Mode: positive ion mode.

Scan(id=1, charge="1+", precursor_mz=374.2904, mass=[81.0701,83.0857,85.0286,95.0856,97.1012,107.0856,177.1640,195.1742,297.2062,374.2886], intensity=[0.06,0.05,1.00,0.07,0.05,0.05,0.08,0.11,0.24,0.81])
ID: acylcarnitine; CAR 13:0;O; C20H39NO5; [M+H]+. The places of the oxygens and of any double bond are not determined. RT 388 s.
Peaks: 374.2886 precursor; 297.2062 C17H29O4+ (C3H11NO lost); 195.1742 C13H23O+ (C7H17NO4 lost); 177.1640 C13H21+ (C7H19NO5 lost); 107.0856 C8H11+; 97.1012 C7H13+; 95.0856 C7H11+; 85.0286 C4H5O2+; 83.0857 C6H11+; 81.0701 C6H9+

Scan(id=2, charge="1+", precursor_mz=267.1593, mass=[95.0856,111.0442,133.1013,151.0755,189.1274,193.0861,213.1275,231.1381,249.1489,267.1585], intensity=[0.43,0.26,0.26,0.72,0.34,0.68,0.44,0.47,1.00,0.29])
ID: Level 3: related to the [M+H]+ ion of parthenolide, C=C1C(=O)OC2C1CCC(C)=CCCC1(C)OC21, with +H2O (+18.0106 Da). 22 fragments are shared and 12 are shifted. Ion formula C15H23O4+. Treat the relationship as a lead only. RT 389 s.
Peaks: 267.1585 precursor; 249.1489 C15H21O3+ (H2O lost); 231.1381 C15H19O2+ (2 H2O lost); 213.1275 C15H17O+ (3 H2O lost); 193.0861 C11H13O3+ (C4H10O lost); 189.1274 C13H17O+ (C2H6O3 lost); 151.0755 C9H11O2+ (C6H12O2 lost); 133.1013 C10H13+ (C5H10O4 lost); 95.0856 C7H11+ (C8H12O4 lost)

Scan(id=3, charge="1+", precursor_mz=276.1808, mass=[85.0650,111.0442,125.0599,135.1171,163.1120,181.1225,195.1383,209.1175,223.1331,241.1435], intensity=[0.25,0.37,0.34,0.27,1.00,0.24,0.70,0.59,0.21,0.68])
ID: C13H26NO5+; most likely C13H22O5 as [M+NH4]+. No structure assigned. RT 393 s.
Peaks: 241.1435 C13H21O4+ (H2O + NH3 lost); 223.1331 C13H19O3+ (2 H2O + NH3 lost); 209.1175 C12H17O3+ (CH9NO2 lost); 195.1383 C12H19O2+ (CH7NO3 lost); 181.1225 C11H17O2+ (C2H9NO3 lost); 163.1120 C11H15O+ (C2H11NO4 lost); 135.1171 C10H15+ (C3H11NO5 lost); 125.0599 C7H9O2+ (C6H17NO3 lost); 111.0442 C6H7O2+ (C7H19NO3 lost); 85.0650 C5H9O+ (C8H17NO4 lost)

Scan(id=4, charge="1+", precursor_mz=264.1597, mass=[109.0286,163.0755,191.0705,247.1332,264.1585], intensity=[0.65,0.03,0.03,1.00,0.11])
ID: Ion formula C15H22NO3+; adduct and structure open. RT 393 s.
Peaks: 264.1585 precursor; 247.1332 C15H19O3+ (NH3 lost); 109.0286 C6H5O2+ (C9H17NO lost)

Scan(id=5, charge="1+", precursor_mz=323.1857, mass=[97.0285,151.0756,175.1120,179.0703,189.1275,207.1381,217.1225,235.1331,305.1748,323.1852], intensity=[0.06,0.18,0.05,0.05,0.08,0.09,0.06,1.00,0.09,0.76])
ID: Ion formula C18H27O5+; adduct and structure open. RT 394 s.
Peaks: 323.1852 precursor; 305.1748 C18H25O4+ (H2O lost); 235.1331 C14H19O3+ (C4H8O2 lost); 217.1225 C14H17O2+ (C4H10O3 lost); 207.1381 C13H19O2+ (C5H8O3 lost); 189.1275 C13H17O+ (C5H10O4 lost); 179.0703 C10H11O3+ (C8H16O2 lost); 175.1120 C12H15O+ (C6H12O4 lost); 151.0756 C9H11O2+ (C9H16O3 lost); 97.0285 C5H5O2+

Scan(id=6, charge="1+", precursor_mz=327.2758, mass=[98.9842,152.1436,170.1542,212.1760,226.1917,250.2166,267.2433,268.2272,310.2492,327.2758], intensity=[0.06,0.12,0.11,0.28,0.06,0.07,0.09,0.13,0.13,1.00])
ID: C17H35N4O2+; most likely C17H34N4O2 as [M+H]+. No structure assigned. RT 394 s.
Peaks: 327.2758 precursor; 310.2492 C17H32N3O2+ (NH3 lost); 268.2272 C16H30NO2+ (CH5N3 lost); 267.2433 C16H31N2O+ (CH4N2O lost); 250.2166 C16H28NO+ (CH7N3O lost); 226.1917 C12H24N3O+ (C5H11NO lost); 212.1760 C11H22N3O+ (C6H13NO lost); 170.1542 C10H20NO+ (C7H15N3O lost); 152.1436 C10H18N+ (C7H17N3O2 lost)

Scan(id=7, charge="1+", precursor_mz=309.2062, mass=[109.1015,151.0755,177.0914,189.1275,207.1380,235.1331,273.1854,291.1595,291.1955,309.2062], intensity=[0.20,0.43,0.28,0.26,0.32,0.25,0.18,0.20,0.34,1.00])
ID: Ion formula C18H29O4+; adduct and structure open. Another ion of the same compound would help confirm this. RT 398 s.
Peaks: 309.2062 precursor; 291.1955 C18H27O3+ (H2O lost); 273.1854 C18H25O2+ (2 H2O lost); 235.1331 C14H19O3+ (C4H10O lost); 207.1380 C13H19O2+ (C5H10O2 lost); 189.1275 C13H17O+ (C5H12O3 lost); 177.0914 C11H13O2+ (C7H16O2 lost); 151.0755 C9H11O2+ (C9H18O2 lost); 109.1015 C8H13+

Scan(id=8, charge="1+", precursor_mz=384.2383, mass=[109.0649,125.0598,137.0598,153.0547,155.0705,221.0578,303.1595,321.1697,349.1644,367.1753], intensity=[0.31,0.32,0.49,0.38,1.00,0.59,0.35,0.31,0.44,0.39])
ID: C20H34NO6+; most likely C20H30O6 as [M+NH4]+. No structure assigned. RT 403 s.
Peaks: 321.1697 C18H25O5+ (C2H9NO lost); 303.1595 C18H23O4+ (C2H11NO2 lost); 155.0705 C8H11O3+; 153.0547 C8H9O3+; 137.0598 C8H9O2+; 125.0598 C7H9O2+; 109.0649 C7H9O+

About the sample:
Source given for the study: Ocean Environmental Samples
Instrument: Q Exactive
Study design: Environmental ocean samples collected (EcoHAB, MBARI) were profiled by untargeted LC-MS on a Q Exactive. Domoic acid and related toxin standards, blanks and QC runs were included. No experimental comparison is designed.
Sample: method: Q Exactive
Dataset: 220420 EcoHABMBARI0421 EnvMetabOrbi
Tags: Ocean
